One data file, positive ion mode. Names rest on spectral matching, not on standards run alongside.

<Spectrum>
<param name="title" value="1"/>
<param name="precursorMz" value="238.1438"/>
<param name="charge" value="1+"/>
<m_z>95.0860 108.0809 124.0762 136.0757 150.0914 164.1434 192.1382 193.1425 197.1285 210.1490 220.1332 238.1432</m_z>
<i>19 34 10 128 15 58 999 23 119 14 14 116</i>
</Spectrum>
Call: Formula only (level 4): C13H19NO3, [M+H]+. RT 5.3 min.
Fragment ions: 136.0757 C8H10NO+ | 164.1434 C11H18N+ loss of C2H2O3 | 192.1382 C12H18NO+ loss of CH2O2 | 238.1432 precursor

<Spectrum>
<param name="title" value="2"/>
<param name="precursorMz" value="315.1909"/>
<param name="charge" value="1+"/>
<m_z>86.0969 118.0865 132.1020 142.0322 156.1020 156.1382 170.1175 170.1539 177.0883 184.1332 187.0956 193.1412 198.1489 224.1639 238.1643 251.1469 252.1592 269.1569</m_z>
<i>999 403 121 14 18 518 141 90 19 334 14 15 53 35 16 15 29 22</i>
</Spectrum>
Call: C15H27N2O5+; most likely C15H26N2O5 as [M+H]+. No structure assigned. Likely class: Carboxylic acids and derivatives. Estimated probability 0.96. RT 5.3 min.
Fragment ions: 86.0969 C5H12N+ | 118.0865 C5H12NO2+ | 132.1020 C6H14NO2+ | 156.1382 C9H18NO+ | 170.1175 C9H16NO2+ | 170.1539 C10H20NO+ | 184.1332 C10H18NO2+ | 198.1489 C11H20NO2+

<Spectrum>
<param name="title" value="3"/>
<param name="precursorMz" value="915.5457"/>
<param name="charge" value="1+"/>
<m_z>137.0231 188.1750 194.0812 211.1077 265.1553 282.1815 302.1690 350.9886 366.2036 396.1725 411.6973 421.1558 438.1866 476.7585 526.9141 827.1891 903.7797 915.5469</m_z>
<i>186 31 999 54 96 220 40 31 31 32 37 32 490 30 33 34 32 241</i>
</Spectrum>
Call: Not annotated. RT 5.6 min.

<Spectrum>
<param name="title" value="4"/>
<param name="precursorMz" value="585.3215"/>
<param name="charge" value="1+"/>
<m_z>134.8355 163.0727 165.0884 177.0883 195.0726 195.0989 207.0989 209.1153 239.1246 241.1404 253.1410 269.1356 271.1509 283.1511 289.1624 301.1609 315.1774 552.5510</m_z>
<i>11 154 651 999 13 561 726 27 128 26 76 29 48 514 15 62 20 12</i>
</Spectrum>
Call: Unknown. RT 5.4 min.

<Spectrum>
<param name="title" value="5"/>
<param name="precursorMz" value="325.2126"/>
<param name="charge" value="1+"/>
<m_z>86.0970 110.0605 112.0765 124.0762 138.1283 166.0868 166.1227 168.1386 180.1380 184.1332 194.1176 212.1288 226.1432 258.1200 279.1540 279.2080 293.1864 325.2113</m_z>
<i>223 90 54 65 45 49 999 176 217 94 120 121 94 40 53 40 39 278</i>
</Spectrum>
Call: The ion is C17H29N2O4+. Likely class: Carboxylic acids and derivatives. Estimated probability 0.99. RT 5.7 min.
Fragment ions: 86.0970 C5H12N+ | 110.0605 C6H8NO+ | 112.0765 C6H10NO+ | 124.0762 C7H10NO+ | 138.1283 C9H16N+ | 166.0868 C9H12NO2+ | 166.1227 C10H16NO+ | 168.1386 C10H18NO+ | 180.1380 C11H18NO+ | 184.1332 C10H18NO2+ | 194.1176 C11H16NO2+ | 212.1288 C11H18NO3+ | 226.1432 C12H20NO3+ loss of C5H9NO | 279.2080 C16H27N2O2+ loss of CH2O2 | 325.2113 precursor

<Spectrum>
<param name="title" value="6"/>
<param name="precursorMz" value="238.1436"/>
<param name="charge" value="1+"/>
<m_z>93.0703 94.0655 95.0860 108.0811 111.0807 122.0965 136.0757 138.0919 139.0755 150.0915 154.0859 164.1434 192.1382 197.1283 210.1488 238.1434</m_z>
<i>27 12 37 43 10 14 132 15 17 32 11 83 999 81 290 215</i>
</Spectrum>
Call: The ion is C13H20NO3+. Possibly formed in the source. Estimated probability 0.97. RT 5.7 min.
Fragment ions: 108.0811 C7H10N+ | 136.0757 C8H10NO+ | 164.1434 C11H18N+ loss of C2H2O3 | 192.1382 C12H18NO+ loss of CH2O2 | 210.1488 C12H20NO2+ loss of CO | 238.1434 precursor

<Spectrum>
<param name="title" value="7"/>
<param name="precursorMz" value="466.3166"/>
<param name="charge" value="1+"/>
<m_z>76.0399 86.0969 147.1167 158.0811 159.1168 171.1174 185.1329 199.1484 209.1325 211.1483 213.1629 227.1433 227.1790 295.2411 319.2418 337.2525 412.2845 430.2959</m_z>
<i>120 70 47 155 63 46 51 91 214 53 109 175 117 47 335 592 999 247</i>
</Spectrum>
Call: [M+H]+, C26H43NO6, CC(CCC(=O)NCC(=O)O)C1CCC2C3C(O)CC4CC(O)CCC4(C)C3CC(O)C12C, glycocholic acid [level 2]. Belongs to Lipids and lipid-like molecules > Steroids and steroid derivatives. RT 5.7 min.
Fragment ions: 76.0399 C2H6NO2+ | 147.1167 C11H15+ | 158.0811 C7H12NO3+ (piece *C(C)CCC(=O)NCC(=O)O) | 159.1168 C12H15+ | 171.1174 C13H15+ | 185.1329 C14H17+ | 199.1484 C15H19+ | 209.1325 C16H17+ | 211.1483 C16H19+ | 213.1629 C16H21+ | 227.1433 C16H19O+ | 227.1790 C17H23+ | 319.2418 C24H31+ | 337.2525 C24H33O+ | 412.2845 C26H38NO3+ loss of 3 H2O | 430.2959 C26H40NO4+ loss of 2 H2O

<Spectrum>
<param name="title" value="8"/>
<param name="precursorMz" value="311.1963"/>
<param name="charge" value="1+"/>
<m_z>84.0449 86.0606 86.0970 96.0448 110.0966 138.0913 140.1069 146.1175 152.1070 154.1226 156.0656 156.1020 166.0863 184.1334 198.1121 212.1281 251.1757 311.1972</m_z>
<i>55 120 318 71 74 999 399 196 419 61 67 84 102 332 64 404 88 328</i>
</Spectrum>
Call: The ion is C16H27N2O4+. Estimated probability 0.97. RT 5.7 min.
Fragment ions: 84.0449 C4H6NO+ | 86.0606 C4H8NO+ | 86.0970 C5H12N+ | 96.0448 C5H6NO+ | 110.0966 C7H12N+ | 138.0913 C8H12NO+ | 140.1069 C8H14NO+ | 146.1175 C7H16NO2+ | 152.1070 C9H14NO+ | 154.1226 C9H16NO+ | 156.0656 C7H10NO3+ | 156.1020 C8H14NO2+ | 166.0863 C9H12NO2+ | 184.1334 C10H18NO2+ | 198.1121 C10H16NO3+ | 212.1281 C11H18NO3+ loss of C5H9NO | 251.1757 C14H23N2O2+ loss of C2H4O2 | 311.1972 precursor

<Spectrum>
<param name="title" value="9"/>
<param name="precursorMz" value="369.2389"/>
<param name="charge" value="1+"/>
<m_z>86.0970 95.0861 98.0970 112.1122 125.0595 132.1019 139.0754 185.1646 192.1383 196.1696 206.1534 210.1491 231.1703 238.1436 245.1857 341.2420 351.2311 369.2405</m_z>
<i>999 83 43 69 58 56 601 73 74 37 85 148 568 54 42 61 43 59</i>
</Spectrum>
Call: Level 4: C19H33N2O5+. RT 5.7 min.
Fragment ions: 86.0970 C5H12N+ | 95.0861 C7H11+ | 98.0970 C6H12N+ | 112.1122 C7H14N+ | 125.0595 C7H9O2+ | 132.1019 C6H14NO2+ | 139.0754 C8H11O2+ | 185.1646 C10H21N2O+ | 192.1383 C12H18NO+ | 206.1534 C13H20NO+ | 210.1491 C12H20NO2+ | 231.1703 C11H23N2O3+ | 238.1436 C13H20NO3+ | 245.1857 C12H25N2O3+ | 341.2420 C18H33N2O4+ loss of CO | 369.2405 precursor

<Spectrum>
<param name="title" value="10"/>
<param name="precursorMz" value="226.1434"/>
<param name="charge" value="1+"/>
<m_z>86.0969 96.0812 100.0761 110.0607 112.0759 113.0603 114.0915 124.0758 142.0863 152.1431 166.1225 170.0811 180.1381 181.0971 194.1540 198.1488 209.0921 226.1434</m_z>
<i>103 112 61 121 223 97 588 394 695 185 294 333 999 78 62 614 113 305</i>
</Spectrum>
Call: C12H20NO3+; most likely C12H19NO3 as [M+H]+. No structure assigned. Estimated probability 0.72. RT 5.5 min.
Fragment ions: 86.0969 C5H12N+ | 96.0812 C6H10N+ | 100.0761 C5H10NO+ | 110.0607 C6H8NO+ | 112.0759 C6H10NO+ | 113.0603 C6H9O2+ | 114.0915 C6H12NO+ | 124.0758 C7H10NO+ | 142.0863 C7H12NO2+ loss of C5H8O | 152.1431 C10H18N+ loss of C2H2O3 | 166.1225 C10H16NO+ loss of C2H4O2 | 170.0811 C8H12NO3+ loss of C4H8 | 180.1381 C11H18NO+ loss of CH2O2 | 198.1488 C11H20NO2+ loss of CO | 226.1434 precursor

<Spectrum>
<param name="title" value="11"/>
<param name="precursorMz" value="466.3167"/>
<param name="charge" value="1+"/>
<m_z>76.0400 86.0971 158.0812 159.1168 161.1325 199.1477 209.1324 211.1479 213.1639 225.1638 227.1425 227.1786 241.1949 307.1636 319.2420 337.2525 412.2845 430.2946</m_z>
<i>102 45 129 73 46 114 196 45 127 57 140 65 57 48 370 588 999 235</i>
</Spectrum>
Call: Neutral formula C26H43NO6 ([M+H]+); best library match glycocholic acid, SMILES CC(CCC(=O)NCC(=O)O)C1CCC2C3C(O)CC4CC(O)CCC4(C)C3CC(O)C12C. (Lipids and lipid-like molecules / Steroids and steroid derivatives). RT 5.6 min.
Fragment ions: 76.0400 C2H6NO2+ | 158.0812 C7H12NO3+ (piece *C(C)CCC(=O)NCC(=O)O) | 159.1168 C12H15+ | 161.1325 C12H17+ | 199.1477 C15H19+ | 209.1324 C16H17+ | 211.1479 C16H19+ | 213.1639 C16H21+ | 225.1638 C17H21+ | 227.1425 C16H19O+ | 227.1786 C17H23+ | 241.1949 C18H25+ | 319.2420 C24H31+ | 337.2525 C24H33O+ | 412.2845 C26H38NO3+ loss of 3 H2O | 430.2946 C26H40NO4+ loss of 2 H2O

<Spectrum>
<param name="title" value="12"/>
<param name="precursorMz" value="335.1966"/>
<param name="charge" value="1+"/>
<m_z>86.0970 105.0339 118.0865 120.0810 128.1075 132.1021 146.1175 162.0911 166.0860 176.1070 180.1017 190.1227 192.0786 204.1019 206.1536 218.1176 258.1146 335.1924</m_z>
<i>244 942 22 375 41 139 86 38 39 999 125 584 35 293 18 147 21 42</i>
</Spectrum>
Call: C18H27N2O4+; most likely C18H26N2O4 as [M+H]+. No structure assigned. Likely class: Carboxylic acids and derivatives. Estimated probability 1.00. RT 5.4 min.
Fragment ions: 86.0970 C5H12N+ | 105.0339 C7H5O+ | 120.0810 C8H10N+ | 128.1075 C7H14NO+ | 132.1021 C6H14NO2+ | 146.1175 C7H16NO2+ | 176.1070 C11H14NO+ | 180.1017 C10H14NO2+ | 190.1227 C12H16NO+ | 204.1019 C12H14NO2+ | 218.1176 C13H16NO2+

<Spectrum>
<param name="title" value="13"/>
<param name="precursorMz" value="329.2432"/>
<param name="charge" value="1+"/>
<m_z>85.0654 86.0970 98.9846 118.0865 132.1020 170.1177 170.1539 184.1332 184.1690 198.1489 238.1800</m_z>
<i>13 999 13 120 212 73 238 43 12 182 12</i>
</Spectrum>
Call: C17H33N2O4+; most likely C17H32N2O4 as [M+H]+. No structure assigned. Likely class: Carboxylic acids and derivatives. Estimated probability 0.99. RT 5.6 min.
Fragment ions: 86.0970 C5H12N+ | 118.0865 C5H12NO2+ | 132.1020 C6H14NO2+ | 170.1177 C9H16NO2+ | 170.1539 C10H20NO+ | 184.1332 C10H18NO2+ | 198.1489 C11H20NO2+

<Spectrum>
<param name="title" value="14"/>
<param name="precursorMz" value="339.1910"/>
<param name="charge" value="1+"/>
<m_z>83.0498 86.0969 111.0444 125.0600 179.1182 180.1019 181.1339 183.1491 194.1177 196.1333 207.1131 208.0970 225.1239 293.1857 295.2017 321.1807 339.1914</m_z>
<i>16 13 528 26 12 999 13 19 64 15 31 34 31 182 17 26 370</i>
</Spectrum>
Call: The ion is C17H27N2O5+. Likely class: Carboxylic acids and derivatives. Estimated probability 0.99. RT 5.3 min.
Fragment ions: 111.0444 C6H7O2+ | 180.1019 C10H14NO2+ | 194.1177 C11H16NO2+ | 293.1857 C16H25N2O3+ loss of CH2O2 | 339.1914 precursor

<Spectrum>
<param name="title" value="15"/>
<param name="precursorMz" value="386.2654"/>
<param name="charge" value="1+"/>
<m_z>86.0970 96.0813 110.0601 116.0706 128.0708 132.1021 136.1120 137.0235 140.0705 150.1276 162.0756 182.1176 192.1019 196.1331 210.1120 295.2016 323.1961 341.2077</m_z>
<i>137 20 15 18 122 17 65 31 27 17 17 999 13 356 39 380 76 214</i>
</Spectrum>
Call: The ion is C19H36N3O5+. Likely class: Carboxylic acids and derivatives. Estimated probability 0.94. RT 5.4 min.
Possible structures for C19H32N2O5 [M+NH4]+ (probability): 0.17 Perindopril, CCCC(NC(C)C(=O)N1C(C(=O)O)CC2CCCCC21)C(=O)OCC | 0.83 none of these
Fragment ions: 86.0970 C5H12N+ | 128.0708 C6H10NO2+ | 136.1120 C9H14N+ | 182.1176 C10H16NO2+ | 196.1331 C11H18NO2+ | 295.2016 C16H27N2O3+ loss of C3H9NO2 | 323.1961 C17H27N2O4+ loss of C2H9NO | 341.2077 C17H29N2O5+ loss of C2H7N

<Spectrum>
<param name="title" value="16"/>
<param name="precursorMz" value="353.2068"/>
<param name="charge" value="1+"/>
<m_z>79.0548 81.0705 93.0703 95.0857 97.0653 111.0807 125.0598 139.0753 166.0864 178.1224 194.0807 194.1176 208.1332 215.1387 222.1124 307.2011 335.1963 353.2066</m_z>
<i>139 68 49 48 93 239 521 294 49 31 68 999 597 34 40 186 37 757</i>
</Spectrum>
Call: The ion is C18H29N2O5+. Likely class: Carboxylic acids and derivatives. Estimated probability 0.99. RT 5.6 min.
Fragment ions: 79.0548 C6H7+ | 81.0705 C6H9+ | 93.0703 C7H9+ | 95.0857 C7H11+ | 97.0653 C6H9O+ | 111.0807 C7H11O+ | 125.0598 C7H9O2+ | 139.0753 C8H11O2+ | 166.0864 C9H12NO2+ | 194.0807 C10H12NO3+ | 194.1176 C11H16NO2+ | 208.1332 C12H18NO2+ | 222.1124 C12H16NO3+ | 307.2011 C17H27N2O3+ loss of CH2O2 | 353.2066 precursor

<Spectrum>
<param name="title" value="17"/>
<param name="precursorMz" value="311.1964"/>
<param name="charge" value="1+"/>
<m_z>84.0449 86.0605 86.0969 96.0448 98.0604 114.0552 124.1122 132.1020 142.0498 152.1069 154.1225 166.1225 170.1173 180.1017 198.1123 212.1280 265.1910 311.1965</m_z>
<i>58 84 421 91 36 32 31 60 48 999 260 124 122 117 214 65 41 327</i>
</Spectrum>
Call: The ion is C16H27N2O4+. Likely class: Carboxylic acids and derivatives. Estimated probability 0.98. RT 5.4 min.
Fragment ions: 84.0449 C4H6NO+ | 86.0605 C4H8NO+ | 86.0969 C5H12N+ | 96.0448 C5H6NO+ | 132.1020 C6H14NO2+ | 142.0498 C6H8NO3+ | 152.1069 C9H14NO+ | 154.1225 C9H16NO+ | 166.1225 C10H16NO+ | 170.1173 C9H16NO2+ | 180.1017 C10H14NO2+ | 198.1123 C10H16NO3+ | 212.1280 C11H18NO3+ loss of C5H9NO | 265.1910 C15H25N2O2+ loss of CH2O2 | 311.1965 precursor

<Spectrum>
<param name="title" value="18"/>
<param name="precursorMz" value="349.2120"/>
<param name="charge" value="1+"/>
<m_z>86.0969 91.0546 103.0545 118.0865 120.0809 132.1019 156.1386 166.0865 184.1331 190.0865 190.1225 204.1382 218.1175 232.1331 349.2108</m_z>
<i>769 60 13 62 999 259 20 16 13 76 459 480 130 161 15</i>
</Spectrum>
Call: C19H29N2O4+; most likely C19H28N2O4 as [M+H]+. No structure assigned. Likely class: Carboxylic acids and derivatives. Estimated probability 1.00. RT 5.5 min.
Fragment ions: 86.0969 C5H12N+ | 91.0546 C7H7+ | 118.0865 C5H12NO2+ | 120.0809 C8H10N+ | 132.1019 C6H14NO2+ | 190.0865 C11H12NO2+ | 190.1225 C12H16NO+ | 204.1382 C13H18NO+ | 218.1175 C13H16NO2+ | 232.1331 C14H18NO2+ | 349.2108 precursor

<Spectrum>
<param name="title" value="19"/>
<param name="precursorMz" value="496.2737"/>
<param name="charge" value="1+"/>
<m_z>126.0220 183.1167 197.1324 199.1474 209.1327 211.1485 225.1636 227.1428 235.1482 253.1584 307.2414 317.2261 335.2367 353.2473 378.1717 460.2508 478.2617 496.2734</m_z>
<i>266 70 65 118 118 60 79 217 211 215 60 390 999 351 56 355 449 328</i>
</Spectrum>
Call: The ion is C26H42NO6S+. Likely class: Steroids and steroid derivatives. Estimated probability 1.00. RT 5.7 min.
Fragment ions: 126.0220 C2H8NO3S+ | 183.1167 C14H15+ | 197.1324 C15H17+ | 199.1474 C15H19+ | 209.1327 C16H17+ | 211.1485 C16H19+ | 225.1636 C17H21+ | 227.1428 C16H19O+ | 235.1482 C18H19+ | 253.1584 C18H21O+ | 307.2414 C23H31+ | 317.2261 C24H29+ | 335.2367 C24H31O+ | 353.2473 C24H33O2+ | 378.1717 C20H28NO4S+ | 460.2508 C26H38NO4S+ loss of 2 H2O | 478.2617 C26H40NO5S+ loss of H2O | 496.2734 precursor

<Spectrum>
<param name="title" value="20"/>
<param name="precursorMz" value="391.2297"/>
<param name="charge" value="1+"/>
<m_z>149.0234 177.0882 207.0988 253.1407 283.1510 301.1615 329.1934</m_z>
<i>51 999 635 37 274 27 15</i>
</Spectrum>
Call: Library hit: Hexa(methoxymethyl)melamine; C15H30N6O6; [M+H]+; COCN(COC)c1nc(N(COC)COC)nc(N(COC)COC)n1. A positional isomer or stereoisomer could give the same spectrum. (Organic nitrogen compounds > Organonitrogen compounds). RT 5.4 min.
Fragment ions: 177.0882 C7H9N6+ | 253.1407 C9H21N2O6+ | 301.1615 C11H21N6O4+ loss of C4H10O2 | 329.1934 C13H25N6O4+ loss of C2H6O2

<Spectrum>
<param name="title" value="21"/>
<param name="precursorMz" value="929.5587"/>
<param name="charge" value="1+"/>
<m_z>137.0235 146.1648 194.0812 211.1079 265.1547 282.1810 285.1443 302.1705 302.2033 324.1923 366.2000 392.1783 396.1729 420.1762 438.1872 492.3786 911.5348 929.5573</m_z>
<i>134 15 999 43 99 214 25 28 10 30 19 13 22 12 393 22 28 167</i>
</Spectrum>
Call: Not annotated. RT 5.7 min.

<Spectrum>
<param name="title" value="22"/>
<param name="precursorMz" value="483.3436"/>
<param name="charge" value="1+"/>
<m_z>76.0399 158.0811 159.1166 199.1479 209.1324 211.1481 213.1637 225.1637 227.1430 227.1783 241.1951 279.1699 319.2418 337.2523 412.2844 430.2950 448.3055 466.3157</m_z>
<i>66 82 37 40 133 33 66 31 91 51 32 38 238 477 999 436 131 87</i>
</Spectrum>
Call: [M+NH4]+ of C26H43NO6. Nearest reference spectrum glycocholic acid, OC1CCC2(C)C(C1)CC(O)C1C2CC(O)C2(C)C(C(C)CCC(=O)NCC(=O)O)CCC12; the fit is partial, so an isomer is as likely. Class: Lipids and lipid-like molecules / Steroids and steroid derivatives. RT 5.6 min.
Fragment ions: 76.0399 C2H6NO2+ | 158.0811 C7H12NO3+ | 159.1166 C12H15+ | 199.1479 C15H19+ | 209.1324 C16H17+ | 211.1481 C16H19+ | 213.1637 C16H21+ | 225.1637 C17H21+ | 227.1430 C16H19O+ | 227.1783 C17H23+ | 241.1951 C18H25+ | 319.2418 C24H31+ | 337.2523 C24H33O+ | 412.2844 C26H38NO3+ loss of H9NO3 | 430.2950 C26H40NO4+ loss of 2 H2O + NH3

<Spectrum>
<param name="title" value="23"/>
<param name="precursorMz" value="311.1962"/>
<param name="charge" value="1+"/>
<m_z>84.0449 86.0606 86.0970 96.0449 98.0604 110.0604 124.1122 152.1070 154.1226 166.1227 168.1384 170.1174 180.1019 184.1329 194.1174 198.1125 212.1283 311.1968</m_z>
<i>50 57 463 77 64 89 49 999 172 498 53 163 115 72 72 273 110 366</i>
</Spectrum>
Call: The ion is C16H27N2O4+. Likely class: Carboxylic acids and derivatives. Estimated probability 0.98. RT 5.3 min.
Fragment ions: 84.0449 C4H6NO+ | 86.0606 C4H8NO+ | 86.0970 C5H12N+ | 96.0449 C5H6NO+ | 98.0604 C5H8NO+ | 110.0604 C6H8NO+ | 124.1122 C8H14N+ | 152.1070 C9H14NO+ | 154.1226 C9H16NO+ | 166.1227 C10H16NO+ | 168.1384 C10H18NO+ | 170.1174 C9H16NO2+ | 180.1019 C10H14NO2+ | 184.1329 C10H18NO2+ | 194.1174 C11H16NO2+ | 198.1125 C10H16NO3+ | 212.1283 C11H18NO3+ loss of C5H9NO | 311.1968 precursor

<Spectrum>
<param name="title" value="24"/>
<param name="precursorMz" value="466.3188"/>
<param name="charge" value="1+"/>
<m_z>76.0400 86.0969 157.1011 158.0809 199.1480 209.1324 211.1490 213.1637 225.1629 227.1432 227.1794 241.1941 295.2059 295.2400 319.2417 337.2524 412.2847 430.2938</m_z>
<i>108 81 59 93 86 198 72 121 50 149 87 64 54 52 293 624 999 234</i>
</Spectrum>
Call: glycocholic acid, C26H43NO6, [M+H]+, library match (level 2). SMILES CC(CCC(=O)NCC(=O)O)C1CCC2C3C(O)CC4CC(O)CCC4(C)C3CC(O)C12C. (Lipids and lipid-like molecules / Steroids and steroid derivatives). RT 5.7 min.
Fragment ions: 76.0400 C2H6NO2+ | 157.1011 C12H13+ | 158.0809 C7H12NO3+ (piece *C(C)CCC(=O)NCC(=O)O) | 199.1480 C15H19+ | 209.1324 C16H17+ | 211.1490 C16H19+ | 213.1637 C16H21+ | 225.1629 C17H21+ | 227.1432 C16H19O+ | 227.1794 C17H23+ | 241.1941 C18H25+ | 319.2417 C24H31+ | 337.2524 C24H33O+ | 412.2847 C26H38NO3+ loss of 3 H2O | 430.2938 C26H40NO4+ loss of 2 H2O

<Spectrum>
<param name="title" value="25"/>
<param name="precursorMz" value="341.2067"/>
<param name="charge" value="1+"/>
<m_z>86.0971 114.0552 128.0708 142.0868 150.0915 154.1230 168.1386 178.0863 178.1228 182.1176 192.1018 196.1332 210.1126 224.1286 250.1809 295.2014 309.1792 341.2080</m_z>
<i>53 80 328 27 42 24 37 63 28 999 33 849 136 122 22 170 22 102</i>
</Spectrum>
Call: Tentative composition C17H29N2O5+. Likely class: Carboxylic acids and derivatives. Estimated probability 0.85. RT 5.7 min.
Fragment ions: 86.0971 C5H12N+ | 114.0552 C5H8NO2+ | 128.0708 C6H10NO2+ | 150.0915 C9H12NO+ | 178.0863 C10H12NO2+ | 182.1176 C10H16NO2+ | 196.1332 C11H18NO2+ | 210.1126 C11H16NO3+ | 224.1286 C12H18NO3+ | 295.2014 C16H27N2O3+ loss of CH2O2 | 341.2080 precursor

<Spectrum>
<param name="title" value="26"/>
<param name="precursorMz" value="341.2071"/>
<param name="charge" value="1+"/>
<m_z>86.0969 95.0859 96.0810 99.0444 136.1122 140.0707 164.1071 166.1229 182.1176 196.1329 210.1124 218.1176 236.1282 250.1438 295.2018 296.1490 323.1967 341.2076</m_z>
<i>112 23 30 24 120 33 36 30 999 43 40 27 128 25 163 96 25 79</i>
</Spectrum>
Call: Tentative composition C17H29N2O5+. Likely class: Carboxylic acids and derivatives. Estimated probability 0.85. RT 5.4 min.
Fragment ions: 86.0969 C5H12N+ | 136.1122 C9H14N+ | 182.1176 C10H16NO2+ | 196.1329 C11H18NO2+ | 236.1282 C13H18NO3+ | 295.2018 C16H27N2O3+ loss of CH2O2 | 296.1490 C15H22NO5+ loss of C2H7N | 341.2076 precursor

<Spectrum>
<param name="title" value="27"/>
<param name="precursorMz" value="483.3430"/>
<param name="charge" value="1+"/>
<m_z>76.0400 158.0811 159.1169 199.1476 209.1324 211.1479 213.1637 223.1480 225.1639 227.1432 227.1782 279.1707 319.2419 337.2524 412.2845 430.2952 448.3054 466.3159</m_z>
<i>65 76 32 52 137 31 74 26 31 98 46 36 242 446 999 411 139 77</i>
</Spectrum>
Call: [M+NH4]+ of C26H43NO6. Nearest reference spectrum glycocholic acid, CC(CCC(=O)NCC(=O)O)C1CCC2C3C(O)CC4CC(O)CCC4(C)C3CC(O)C12C; the fit is partial, so an isomer is as likely. (Lipids and lipid-like molecules > Steroids and steroid derivatives). RT 5.7 min.
Fragment ions: 76.0400 C2H6NO2+ | 158.0811 C7H12NO3+ | 159.1169 C12H15+ | 199.1476 C15H19+ | 209.1324 C16H17+ | 211.1479 C16H19+ | 213.1637 C16H21+ | 223.1480 C17H19+ | 225.1639 C17H21+ | 227.1432 C16H19O+ | 227.1782 C17H23+ | 319.2419 C24H31+ | 337.2524 C24H33O+ | 412.2845 C26H38NO3+ loss of H9NO3 | 430.2952 C26H40NO4+ loss of 2 H2O + NH3

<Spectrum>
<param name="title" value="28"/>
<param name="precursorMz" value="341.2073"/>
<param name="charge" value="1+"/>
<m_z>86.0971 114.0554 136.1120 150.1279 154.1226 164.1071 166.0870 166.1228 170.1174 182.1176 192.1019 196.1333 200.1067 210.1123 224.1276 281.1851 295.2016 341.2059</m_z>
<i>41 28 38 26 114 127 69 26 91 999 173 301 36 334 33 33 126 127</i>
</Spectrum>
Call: Tentative composition C17H29N2O5+. Likely class: Carboxylic acids and derivatives. Estimated probability 0.85. RT 5.6 min.
Fragment ions: 86.0971 C5H12N+ | 154.1226 C9H16NO+ | 164.1071 C10H14NO+ | 166.0870 C9H12NO2+ | 170.1174 C9H16NO2+ | 182.1176 C10H16NO2+ | 192.1019 C11H14NO2+ | 196.1333 C11H18NO2+ | 210.1123 C11H16NO3+ | 295.2016 C16H27N2O3+ loss of CH2O2 | 341.2059 precursor

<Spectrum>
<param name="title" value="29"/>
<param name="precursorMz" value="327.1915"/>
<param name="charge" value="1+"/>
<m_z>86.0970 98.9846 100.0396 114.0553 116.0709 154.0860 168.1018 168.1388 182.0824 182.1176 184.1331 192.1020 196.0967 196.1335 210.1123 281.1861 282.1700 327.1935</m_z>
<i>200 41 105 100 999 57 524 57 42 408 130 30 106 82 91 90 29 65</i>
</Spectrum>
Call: The ion is C16H27N2O5+. Likely class: Carboxylic acids and derivatives. Estimated probability 0.99. RT 5.4 min.
Fragment ions: 86.0970 C5H12N+ | 100.0396 C4H6NO2+ | 114.0553 C5H8NO2+ | 116.0709 C5H10NO2+ | 154.0860 C8H12NO2+ | 168.1018 C9H14NO2+ | 168.1388 C10H18NO+ | 182.1176 C10H16NO2+ | 184.1331 C10H18NO2+ | 196.0967 C10H14NO3+ | 196.1335 C11H18NO2+ | 210.1123 C11H16NO3+ | 281.1861 C15H25N2O3+ loss of CH2O2 | 327.1935 precursor

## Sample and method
Organism: Alteromonas
Acquired on: Q Exactive
Preparation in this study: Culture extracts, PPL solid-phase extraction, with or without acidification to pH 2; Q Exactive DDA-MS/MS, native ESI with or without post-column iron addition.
Medium: iron-free medium
Extract: PPL SPE, acidified to pH 2
Genotype: wild type
Method: native ESI with post-column iron addition
Data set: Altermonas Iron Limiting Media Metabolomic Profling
